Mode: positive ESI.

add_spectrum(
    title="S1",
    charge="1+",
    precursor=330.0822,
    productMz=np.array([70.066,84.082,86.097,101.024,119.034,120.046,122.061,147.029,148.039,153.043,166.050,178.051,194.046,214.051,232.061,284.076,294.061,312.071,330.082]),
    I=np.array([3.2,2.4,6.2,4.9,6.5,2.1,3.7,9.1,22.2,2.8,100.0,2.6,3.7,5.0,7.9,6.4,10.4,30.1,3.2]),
    annotation=["","","","","","C7H6NO+","C7H8NO+","","C8H6NO2+ loss of C5H10O7","","C8H8NO3+ loss of C5H8O6","C9H8NO3+ loss of C4H8O6","C9H8NO4+ loss of C4H8O5","C12H8NO3+ loss of CH8O6","C12H10NO4+ loss of CH6O5","C12H14NO7+ loss of CH2O2","C13H12NO7+ loss of 2 H2O","C13H14NO8+ loss of H2O","C13H16NO9+ precursor"]
)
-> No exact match. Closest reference: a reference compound, CC(O)(CC(Nc1cc(C(=O)O)ccc1O)C(=O)O)C(=O)O ([M+H]+ 314.0870), shifted by +15.9949 (+O). That gives C13H15NO9 ([M+H]+). The link is tentative. RT 0.6 min.

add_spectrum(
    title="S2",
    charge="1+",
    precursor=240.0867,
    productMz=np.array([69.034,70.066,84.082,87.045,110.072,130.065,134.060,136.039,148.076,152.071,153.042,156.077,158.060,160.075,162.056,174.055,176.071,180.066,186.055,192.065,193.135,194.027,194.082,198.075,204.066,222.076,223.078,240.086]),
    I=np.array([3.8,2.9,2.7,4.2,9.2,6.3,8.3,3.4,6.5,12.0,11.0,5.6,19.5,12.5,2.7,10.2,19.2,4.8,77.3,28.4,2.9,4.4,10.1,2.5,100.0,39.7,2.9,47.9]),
    annotation=["","","","","","","C8H8NO+ loss of C3H6O4","C7H6NO2+ loss of C4H8O3","C9H10NO+ loss of C2H4O4","","","","C10H8NO+ loss of CH6O4","C10H10NO+ loss of CH4O4","C9H8NO2+ loss of C2H6O3","C10H8NO2+ loss of CH6O3","C10H10NO2+ loss of CH2O2 + H2O","C9H10NO3+ loss of C2H4O2","C11H8NO2+ loss of 3 H2O","C10H10NO3+ loss of CH4O2","","","","","C11H10NO3+ loss of 2 H2O","C11H12NO4+ loss of H2O","","C11H14NO5+ precursor"]
)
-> Level 3: related to the [M+H]+ ion of a known compound, O=C(O)c1cccc(O)c1NCC(O)CO, with +C (+12.0000 Da). That gives C11H13NO5 ([M+H]+). The scaffold is a hypothesis. RT 0.6 min.

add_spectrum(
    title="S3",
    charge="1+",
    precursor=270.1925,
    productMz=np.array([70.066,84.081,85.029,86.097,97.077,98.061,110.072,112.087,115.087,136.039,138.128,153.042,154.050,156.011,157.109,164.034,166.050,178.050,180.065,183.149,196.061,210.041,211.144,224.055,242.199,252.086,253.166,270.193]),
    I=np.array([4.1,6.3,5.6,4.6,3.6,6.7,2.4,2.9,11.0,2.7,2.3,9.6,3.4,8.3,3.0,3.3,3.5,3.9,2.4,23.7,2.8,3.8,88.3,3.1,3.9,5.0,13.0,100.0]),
    annotation=["C4H8N+","C5H10N+ loss of C7H14N4O2","C4H5O2+ loss of C8H19N5","C5H12N+ loss of C7H12N4O2","C5H9N2+ loss of C7H15N3O2","C5H8NO+ loss of C7H16N4O","","","C5H11N2O+ loss of C7H13N3O","","","","","","","","","","","C10H19N2O+ loss of C2H5N3O","","","C11H19N2O2+ loss of CH5N3","","C11H24N5O+ loss of CO","","C12H21N4O2+ loss of NH3","C12H24N5O2+ precursor"]
)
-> C12H24N5O2+; most likely C12H23N5O2 as [M+H]+. No structure assigned. Class: Carboxylic acids and derivatives. RT 0.7 min.
Structure candidates for C12H23N5O2 [M+H]+, most likely first: cyclo(L-Leu-Arg), CC(C)CC1NC(=O)C(CCCNC(=N)N)NC1=O, p=39%; CCC(C)C1NC(=O)C(CCCNC(=N)N)NC1=O (in silico), p=4%; other, p=57%

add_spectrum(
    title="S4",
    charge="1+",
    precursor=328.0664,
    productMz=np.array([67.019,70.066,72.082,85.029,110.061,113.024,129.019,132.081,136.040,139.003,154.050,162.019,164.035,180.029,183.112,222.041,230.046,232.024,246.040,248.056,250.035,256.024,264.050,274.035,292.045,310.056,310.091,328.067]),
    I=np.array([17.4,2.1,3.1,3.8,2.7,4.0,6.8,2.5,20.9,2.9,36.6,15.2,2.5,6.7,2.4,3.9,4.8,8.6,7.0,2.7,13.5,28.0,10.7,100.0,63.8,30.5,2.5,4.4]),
    annotation=["C4H3O+","","","","","","C5H5O4+ loss of C8H9NO5","","C7H6NO2+ loss of C6H8O7","","C7H8NO3+ loss of C6H6O6","","","C8H6NO4+ loss of C5H8O5","","","C12H8NO4+ loss of CH6O5","C11H6NO5+ loss of C2H8O4","C12H8NO5+ loss of CH6O4","","C11H8NO6+ loss of C2H6O3","","C12H10NO6+ loss of CH2O2 + H2O","C13H8NO6+ loss of 3 H2O","C13H10NO7+ loss of 2 H2O","C13H12NO8+ loss of H2O","","C13H14NO9+ precursor"]
)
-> The ion is C13H14NO9+. RT 0.7 min.

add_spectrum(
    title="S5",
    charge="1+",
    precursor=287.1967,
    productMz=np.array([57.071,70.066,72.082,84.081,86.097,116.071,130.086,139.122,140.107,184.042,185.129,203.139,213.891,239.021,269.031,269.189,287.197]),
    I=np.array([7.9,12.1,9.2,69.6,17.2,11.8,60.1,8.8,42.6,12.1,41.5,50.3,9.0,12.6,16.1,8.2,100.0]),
    annotation=["C4H9+","C4H8N+","C4H10N+","C5H10N+","C5H12N+","C5H10NO2+ loss of C9H17NO2","C6H12NO2+ loss of C8H15NO2","C8H15N2+ loss of C6H12O4","C8H14NO+ loss of C6H13NO3","","C9H17N2O2+ loss of C5H10O2","C9H19N2O3+ loss of C5H8O","","","","","C14H27N2O4+ precursor"]
)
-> C14H27N2O4+; most likely C14H26N2O4 as [M+H]+. No structure assigned. Class: Carboxylic acids and derivatives. RT 0.8 min.

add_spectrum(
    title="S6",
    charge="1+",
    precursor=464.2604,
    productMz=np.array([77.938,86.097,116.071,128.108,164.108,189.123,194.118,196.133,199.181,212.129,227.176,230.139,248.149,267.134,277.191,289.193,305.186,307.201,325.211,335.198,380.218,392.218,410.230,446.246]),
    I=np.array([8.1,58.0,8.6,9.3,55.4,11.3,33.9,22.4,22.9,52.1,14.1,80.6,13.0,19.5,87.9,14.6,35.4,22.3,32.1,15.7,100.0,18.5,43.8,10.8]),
    annotation=["","C5H12N+","C5H10NO2+","C7H14NO+","C10H14NO+","C8H17N2O3+","C11H16NO2+","C11H18NO2+","C11H23N2O+","C11H18NO3+","C12H23N2O2+","C11H20NO4+","C11H22NO5+","","","","C17H25N2O3+ loss of C3H13NO6","C17H27N2O3+ loss of C3H11NO6","","","C19H30N3O5+ loss of CH8O4","C20H30N3O5+ loss of H8O4","C20H32N3O6+ loss of 3 H2O",""]
)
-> C20H38N3O9+; most likely C20H37N3O9 as [M+H]+. No structure assigned. Class: Carboxylic acids and derivatives. RT 0.8 min.
Structure candidates for C20H37N3O9 [M+H]+, most likely first: CC(C)CC(NCC(=O)C(O)C(O)C(O)CO)C(=O)NC(CC(C)C)C(=O)NCC(=O)O (in silico), p=11%; other, p=89%

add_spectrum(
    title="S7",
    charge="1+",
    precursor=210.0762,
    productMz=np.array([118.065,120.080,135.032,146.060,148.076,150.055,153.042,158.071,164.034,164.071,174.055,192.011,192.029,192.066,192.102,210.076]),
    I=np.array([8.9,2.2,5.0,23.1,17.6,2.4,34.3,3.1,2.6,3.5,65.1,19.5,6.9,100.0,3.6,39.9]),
    annotation=["C8H8N+ loss of C2H4O4","","","C9H8NO+ loss of CH2O2 + H2O","C9H10NO+ loss of CH2O3","","C7H7NO3+•","","","","C10H8NO2+ loss of 2 H2O","","","C10H10NO3+ loss of H2O","","C10H12NO4+ precursor"]
)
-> C10H12NO4+; most likely C10H11NO4 as [M+H]+. No structure assigned. RT 0.8 min.
Structure candidates for C10H11NO4 [M+H]+, most likely first: CC(=O)CNc1cc(C(=O)O)ccc1O, p=24%; other, p=76%

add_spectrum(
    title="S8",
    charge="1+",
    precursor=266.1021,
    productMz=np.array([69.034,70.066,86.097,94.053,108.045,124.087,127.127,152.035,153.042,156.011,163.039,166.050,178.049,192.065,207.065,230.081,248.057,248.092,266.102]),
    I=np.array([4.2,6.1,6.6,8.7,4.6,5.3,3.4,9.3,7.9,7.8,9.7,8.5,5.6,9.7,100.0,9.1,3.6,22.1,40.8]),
    annotation=["C4H5O+ loss of C9H11NO4","C4H8N+ loss of C9H8O5","C5H12N+ loss of C8H4O5","","C6H6NO+ loss of C7H10O4","","","C7H6NO3+ loss of C6H10O2","","","C9H7O3+ loss of C4H9NO2","C8H8NO3+ loss of C5H8O2","","C10H10NO3+ loss of C3H6O2","C11H11O4+ loss of C2H5NO","C13H12NO3+ loss of 2 H2O","","C13H14NO4+ loss of H2O","C13H16NO5+ precursor"]
)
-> Ion formula probably C13H16NO5+. RT 0.8 min.

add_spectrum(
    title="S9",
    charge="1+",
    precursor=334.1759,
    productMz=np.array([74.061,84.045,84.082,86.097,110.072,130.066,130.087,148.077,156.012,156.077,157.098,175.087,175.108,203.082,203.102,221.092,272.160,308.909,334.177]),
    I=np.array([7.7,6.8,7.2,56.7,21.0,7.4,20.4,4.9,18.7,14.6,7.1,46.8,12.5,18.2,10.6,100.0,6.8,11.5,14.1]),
    annotation=["C3H8NO+","C4H6NO+","C5H10N+","C5H12N+","C5H8N3+","C9H8N+","C6H12NO2+","C9H10NO+ loss of C8H14N2O3","","C6H10N3O2+ loss of C11H14O2","C7H13N2O2+ loss of C10H11NO2","C10H11N2O+ loss of C7H13NO3","C7H15N2O3+ loss of C10H9NO","C11H11N2O2+ loss of C6H13NO2","","C11H13N2O3+ loss of C6H11NO","","","C17H24N3O4+ precursor"]
)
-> C17H24N3O4+; most likely C17H23N3O4 as [M+H]+. No structure assigned. RT 0.9 min.
Structure candidates for C17H23N3O4 [M+H]+, most likely first: CC(C)CC(NC(=O)C(N)CC1C(=O)Nc2ccccc21)C(=O)O, p=14%; CC(C)CC(N)C(=O)NC(CC1C(=O)Nc2ccccc21)C(=O)O (in silico), p=7%; other, p=79%

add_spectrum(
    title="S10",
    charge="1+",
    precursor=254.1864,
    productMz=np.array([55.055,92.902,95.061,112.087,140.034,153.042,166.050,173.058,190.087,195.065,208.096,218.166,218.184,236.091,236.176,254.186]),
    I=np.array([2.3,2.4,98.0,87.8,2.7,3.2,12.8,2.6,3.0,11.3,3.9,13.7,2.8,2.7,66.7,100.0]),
    annotation=["","","C5H7N2+ loss of C8H17NO2","C5H10N3+ loss of C8H14O2","","","","","","","","C13H20N3+ loss of 2 H2O","","","C13H22N3O+ loss of H2O","C13H24N3O2+ precursor"]
)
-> C13H24N3O2+; most likely C13H23N3O2 as [M+H]+. No structure assigned. Class: Fatty Acyls. RT 1.0 min.
Structure candidates for C13H23N3O2 [M+H]+, most likely first: CCCCCC(O)CC(=O)NCCc1cnc[nH]1 (in silico), p=14%; other, p=86%

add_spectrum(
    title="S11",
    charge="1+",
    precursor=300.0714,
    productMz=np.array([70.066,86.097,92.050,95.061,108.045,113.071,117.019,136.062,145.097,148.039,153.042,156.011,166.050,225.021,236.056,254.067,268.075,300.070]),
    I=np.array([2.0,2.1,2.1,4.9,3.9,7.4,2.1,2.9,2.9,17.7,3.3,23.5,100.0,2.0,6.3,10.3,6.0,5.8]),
    annotation=["","","","","","","","","","C8H6NO2+ loss of C4H8O6","","","C8H8NO3+ loss of C4H6O5","","C11H10NO5+ loss of CH2O2 + H2O","C11H12NO6+ loss of CH2O2","","C12H14NO8+ precursor"]
)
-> C12H14NO8+; most likely C12H13NO8 as [M+H]+. No structure assigned. RT 1.0 min.

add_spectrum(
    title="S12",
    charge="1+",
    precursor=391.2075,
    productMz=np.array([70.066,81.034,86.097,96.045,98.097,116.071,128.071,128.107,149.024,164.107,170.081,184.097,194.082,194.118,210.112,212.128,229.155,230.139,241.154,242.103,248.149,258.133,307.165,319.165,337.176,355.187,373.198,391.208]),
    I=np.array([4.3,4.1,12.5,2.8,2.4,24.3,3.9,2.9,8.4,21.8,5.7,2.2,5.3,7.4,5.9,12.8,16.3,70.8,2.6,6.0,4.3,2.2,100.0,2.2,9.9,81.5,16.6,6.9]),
    annotation=["C4H8N+","C5H5O+","C5H12N+","","","C5H10NO2+","","","C8H5O3+","C10H14NO+","C8H12NO3+","","C10H12NO3+ loss of C7H19NO5","C11H16NO2+ loss of C6H15NO6","C11H16NO3+ loss of C6H15NO5","C11H18NO3+ loss of C6H13NO5","C11H21N2O3+ loss of C6H10O5","C11H20NO4+ loss of C6H11NO4","","C11H16NO5+ loss of C6H15NO3","C11H22NO5+ loss of C6H9NO3","","C16H23N2O4+ loss of CH8O4","","C17H25N2O5+ loss of 3 H2O","C17H27N2O6+ loss of 2 H2O","C17H29N2O7+ loss of H2O","C17H31N2O8+ precursor"]
)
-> C17H31N2O8+; most likely C17H30N2O8 as [M+H]+. No structure assigned. Class: Carboxylic acids and derivatives. RT 1.0 min.
Structure candidates for C17H30N2O8 [M+H]+, most likely first: CC(C)CC(NCC(=O)C(O)C(O)C(O)CO)C(=O)N1CCCC1C(=O)O (in silico), p=15%; other, p=85%

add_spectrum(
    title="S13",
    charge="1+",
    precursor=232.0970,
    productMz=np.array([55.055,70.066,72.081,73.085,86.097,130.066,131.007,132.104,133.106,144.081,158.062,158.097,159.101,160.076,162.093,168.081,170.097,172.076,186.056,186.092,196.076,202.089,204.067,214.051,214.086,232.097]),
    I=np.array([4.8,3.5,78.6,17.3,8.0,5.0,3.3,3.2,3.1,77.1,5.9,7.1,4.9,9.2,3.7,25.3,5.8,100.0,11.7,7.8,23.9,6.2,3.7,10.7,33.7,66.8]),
    annotation=["C4H7+ loss of C9H7NO3","","","","","C9H8N+ loss of C4H6O3","","","","C10H10N+ loss of C3H4O3","","C11H12N+ loss of C2H2O3","","C10H10NO+ loss of C3H4O2","","C12H10N+ loss of CH2O2 + H2O","C12H12N+ loss of CH2O3","C11H10NO+ loss of C2H4O2","C11H8NO2+ loss of C2H6O","C12H12NO+ loss of CH2O2","C13H10NO+ loss of 2 H2O","","","","C13H12NO2+ loss of H2O","C13H14NO3+ precursor"]
)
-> The ion is C13H14NO3+. RT 1.0 min.
Structure candidates for C13H13NO3 [M+H]+, most likely first: 2-(1,3,4,9-tetrahydropyrano[3,4-b]indol-1-yl)acetic acid, O=C(O)CC1OCCc2c1[nH]c1ccccc21, p=24%; 5-(1H-indol-3-yl)-2-oxopentanoic acid, O=C(O)C(=O)CCCc1c[nH]c2ccccc12, p=4%; other, p=72%

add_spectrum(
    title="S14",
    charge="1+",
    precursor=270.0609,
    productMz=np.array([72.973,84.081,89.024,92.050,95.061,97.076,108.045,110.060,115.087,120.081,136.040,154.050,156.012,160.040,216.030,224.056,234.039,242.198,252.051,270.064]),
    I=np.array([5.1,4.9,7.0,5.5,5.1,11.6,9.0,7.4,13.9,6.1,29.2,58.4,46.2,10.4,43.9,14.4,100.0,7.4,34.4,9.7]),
    annotation=["","","C3H5O3+ loss of C8H7NO4","C6H6N+ loss of C5H6O7","","","C6H6NO+ loss of C5H6O6","C6H8NO+ loss of C5H4O6","","C8H10N+ loss of C3H2O7","C7H6NO2+ loss of C4H6O5","C7H8NO3+ loss of C4H4O4","","C9H6NO2+ loss of C2H6O5","C11H6NO4+ loss of 3 H2O","C10H10NO5+ loss of CH2O2","C11H8NO5+ loss of 2 H2O","","C11H10NO6+ loss of H2O","C11H12NO7+ precursor"]
)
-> C11H12NO7+; most likely C11H11NO7 as [M+H]+. No structure assigned. Class: Benzene and substituted derivatives. RT 1.0 min.
Structure candidates for C11H11NO7 [M+H]+, most likely first: O=C(O)CC(O)C(=O)Nc1ccc(O)c(C(=O)O)c1 (in silico), p=17%; other, p=83%

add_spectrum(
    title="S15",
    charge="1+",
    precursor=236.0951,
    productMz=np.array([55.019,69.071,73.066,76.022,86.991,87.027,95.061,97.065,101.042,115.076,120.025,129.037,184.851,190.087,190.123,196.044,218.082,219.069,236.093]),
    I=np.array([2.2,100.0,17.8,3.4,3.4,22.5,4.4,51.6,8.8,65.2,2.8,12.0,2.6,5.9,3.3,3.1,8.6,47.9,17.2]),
    annotation=["","C5H9+ loss of C4H9NO4S","C4H9O+ loss of C5H9NO3S","","","C4H7S+ loss of C5H11NO4","","C6H9O+ loss of C3H9NO3S","C5H9S+ loss of C4H9NO4","C6H11O2+ loss of C3H7NO2S","","C6H9OS+ loss of C3H9NO3","","","","","","C9H15O4S+ loss of NH3","C9H18NO4S+ precursor"]
)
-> The ion is C9H18NO4S+. Class: Carboxylic acids and derivatives. RT 1.0 min.

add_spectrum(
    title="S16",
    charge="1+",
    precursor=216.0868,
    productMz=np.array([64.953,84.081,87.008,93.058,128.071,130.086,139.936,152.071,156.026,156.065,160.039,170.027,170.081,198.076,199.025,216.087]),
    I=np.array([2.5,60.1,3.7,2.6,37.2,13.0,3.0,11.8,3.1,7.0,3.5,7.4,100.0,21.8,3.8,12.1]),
    annotation=["","C5H10N+ loss of C4H4O5","","","C6H10NO2+ loss of C3H4O3","C6H12NO2+ loss of C3H2O3","","C8H10NO2+ loss of CH2O2 + H2O","","C7H10NO3+ loss of C2H4O2","","","C8H12NO3+ loss of CH2O2","C9H12NO4+ loss of H2O","","C9H14NO5+ precursor"]
)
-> C9H14NO5+; most likely C9H13NO5 as [M+H]+. No structure assigned. Class: Carboxylic acids and derivatives. RT 1.1 min.
Structure candidates for C9H13NO5 [M+H]+, most likely first: O=C(O)CC(=O)N1CCCCC1C(=O)O (in silico), p=16%; other, p=84%

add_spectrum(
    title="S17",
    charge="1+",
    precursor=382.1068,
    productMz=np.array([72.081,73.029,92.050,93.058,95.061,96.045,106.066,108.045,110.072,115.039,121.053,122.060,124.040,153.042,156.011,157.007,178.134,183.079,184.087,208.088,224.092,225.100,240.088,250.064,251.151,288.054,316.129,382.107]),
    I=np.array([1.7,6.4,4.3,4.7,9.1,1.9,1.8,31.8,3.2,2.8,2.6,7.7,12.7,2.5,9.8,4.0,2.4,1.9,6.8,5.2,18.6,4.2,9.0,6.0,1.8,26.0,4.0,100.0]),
    annotation=["C4H10N+","C3H5O2+","C6H6N+","C6H7N+•","C5H7N2+","C5H6NO+","C7H8N+","C6H6NO+","C5H8N3+","C5H7O3+","","C7H8NO+","C6H6NO2+","","C6H6NO2S+","C5H5N2O2S+","C10H16N3+","","C11H10N3+ loss of C5H10O6S","C13H10N3+ loss of C3H10O6S","C11H14NO4+ loss of C5H6N2O2S","C11H15NO4+•","C11H14NO5+ loss of C5H6N2OS","C11H12N3O2S+ loss of C5H8O4","","C11H14NO6S+ loss of C5H6N2","C16H18N3O4+ loss of H2O2S","C16H20N3O6S+ precursor"]
)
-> C16H20N3O6S+; most likely C16H19N3O6S as [M+H]+. No structure assigned. Class: Benzene and substituted derivatives. RT 1.1 min.
Structure candidates for C16H19N3O6S [M+H]+, most likely first: O=S(=O)(Nc1ccccn1)c1ccc(NC2OCC(O)C(O)C2O)cc1 (in silico), p=22%; O=S(=O)(Nc1ccccn1)c1ccc(N=CC(O)C(O)C(O)CO)cc1, p=5%; other, p=73%

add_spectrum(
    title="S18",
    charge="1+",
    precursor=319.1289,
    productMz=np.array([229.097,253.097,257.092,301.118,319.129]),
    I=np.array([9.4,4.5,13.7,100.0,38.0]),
    annotation=["C13H13N2O2+ loss of C3H6O3","C15H13N2O2+ loss of CH6O3","C14H13N2O3+ loss of C2H6O2","C16H17N2O4+ loss of H2O","C16H19N2O5+ precursor"]
)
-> C16H19N2O5+; most likely C16H18N2O5 as [M+H]+. No structure assigned. RT 1.1 min.

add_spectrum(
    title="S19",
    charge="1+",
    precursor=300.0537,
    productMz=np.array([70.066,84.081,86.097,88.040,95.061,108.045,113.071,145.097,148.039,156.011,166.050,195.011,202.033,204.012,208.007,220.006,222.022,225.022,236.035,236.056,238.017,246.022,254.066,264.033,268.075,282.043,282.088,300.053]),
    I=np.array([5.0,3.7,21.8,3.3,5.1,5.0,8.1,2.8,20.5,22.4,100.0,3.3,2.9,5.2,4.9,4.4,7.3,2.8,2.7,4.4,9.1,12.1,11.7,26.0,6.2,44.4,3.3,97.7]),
    annotation=["C4H8N+","","","","","C6H6NO+ loss of C6H8O5S","","","C8H6NO2+ loss of C4H8O4S","C6H6NO2S+ loss of C6H8O4","C8H8NO3+ loss of C4H6O3S","","","C10H6NO2S+ loss of C2H8O4","C9H6NO3S+ loss of C3H8O3","C10H6NO3S+ loss of C2H8O3","C10H8NO3S+ loss of C2H6O3","","","C11H10NO5+ loss of CH4OS","C10H8NO4S+ loss of C2H6O2","C12H8NO3S+ loss of 3 H2O","C11H12NO6+ loss of CH2S","C12H10NO4S+ loss of 2 H2O","","C12H12NO5S+ loss of H2O","","C12H14NO6S+ precursor"]
)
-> Formula only (level 4): C12H13NO6S, [M+H]+. RT 1.1 min.

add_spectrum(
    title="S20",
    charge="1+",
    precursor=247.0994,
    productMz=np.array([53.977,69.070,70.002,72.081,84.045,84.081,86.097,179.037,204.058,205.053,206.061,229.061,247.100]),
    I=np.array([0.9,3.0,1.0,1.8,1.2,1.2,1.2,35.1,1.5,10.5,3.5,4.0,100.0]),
    annotation=["","C5H9+ loss of C9H7ClN2","","C4H10N+ loss of C10H6ClN","","","","C9H8ClN2+ loss of C5H8","C12H11ClN+ loss of C2H5N","C11H10ClN2+ loss of C3H6","C11H11ClN2+•","","C14H16ClN2+ precursor"]
)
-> C14H16ClN2+; most likely C14H15ClN2 as [M+H]+. No structure assigned. Class: Quinolines and derivatives. RT 1.1 min.
Structure candidates for C14H15ClN2 [M+H]+, most likely first: 7-chloro-N-pent-4-en-2-ylquinolin-4-amine, C=CCC(C)Nc1ccnc2cc(Cl)ccc12, p=30%; other, p=70%

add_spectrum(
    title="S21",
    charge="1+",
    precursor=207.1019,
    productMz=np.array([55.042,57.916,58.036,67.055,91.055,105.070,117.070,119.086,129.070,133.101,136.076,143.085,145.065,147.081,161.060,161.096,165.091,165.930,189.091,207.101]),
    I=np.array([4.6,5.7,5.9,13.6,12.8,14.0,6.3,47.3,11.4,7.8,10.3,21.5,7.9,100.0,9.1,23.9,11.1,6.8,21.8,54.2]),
    annotation=["","","","C5H7+ loss of C7H8O3","C7H7+ loss of C5H8O3","C8H9+ loss of C4H6O3","C9H9+ loss of C3H6O3","C9H11+ loss of C3H4O3","C10H9+ loss of C2H6O3","C10H13+ loss of C2H2O3","","C11H11+ loss of CH2O2 + H2O","C10H9O+ loss of C2H6O2","C10H11O+ loss of C2H4O2","C10H9O2+ loss of C2H6O","C11H13O+ loss of CH2O2","C10H13O2+ loss of C2H2O","","C12H13O2+ loss of H2O","C12H15O3+ precursor"]
)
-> The ion is C12H15O3+. RT 1.2 min.

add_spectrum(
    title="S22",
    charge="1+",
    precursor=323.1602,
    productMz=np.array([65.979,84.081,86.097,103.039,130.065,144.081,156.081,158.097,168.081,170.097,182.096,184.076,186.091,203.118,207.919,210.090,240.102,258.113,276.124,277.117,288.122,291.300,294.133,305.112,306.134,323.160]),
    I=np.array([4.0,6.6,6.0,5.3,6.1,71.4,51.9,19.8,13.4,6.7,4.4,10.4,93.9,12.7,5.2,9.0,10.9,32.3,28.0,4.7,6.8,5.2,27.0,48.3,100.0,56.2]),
    annotation=["","C5H10N+","C5H12N+","C4H7O3+","C9H8N+ loss of C7H15NO5","C10H10N+ loss of C6H13NO5","C11H10N+ loss of C5H13NO5","C11H12N+ loss of C5H11NO5","C12H10N+ loss of C4H13NO5","C12H12N+ loss of C4H11NO5","","","C12H12NO+ loss of C4H11NO4","C12H15N2O+ loss of C4H8O4","","","C15H14NO2+ loss of CH9NO3","C15H16NO3+ loss of CH7NO2","C15H18NO4+ loss of CH5NO","","","","","","C16H20NO5+ loss of NH3","C16H23N2O5+ precursor"]
)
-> C16H23N2O5+; most likely C16H22N2O5 as [M+H]+. No structure assigned. RT 1.2 min.
Structure candidates for C16H22N2O5 [M+H]+, most likely first: OCC(O)C(O)C(O)C(O)C1NCCc2c1[nH]c1ccccc21 (in silico), p=6%; NCCc1c(C2OC(CO)C(O)C(O)C2O)[nH]c2ccccc12 (in silico), p=4%; other, p=90%

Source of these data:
Organism: Homo sapiens
Acquired on: Q Exactive
Sample metadata: method: C18 reverse phase, ESI positive, Q Exactive; time: visit T1; extract: methanol-water (1:1); treatment: anti-inflammatory diet; clinical group: rheumatoid arthritis; material: feces
Data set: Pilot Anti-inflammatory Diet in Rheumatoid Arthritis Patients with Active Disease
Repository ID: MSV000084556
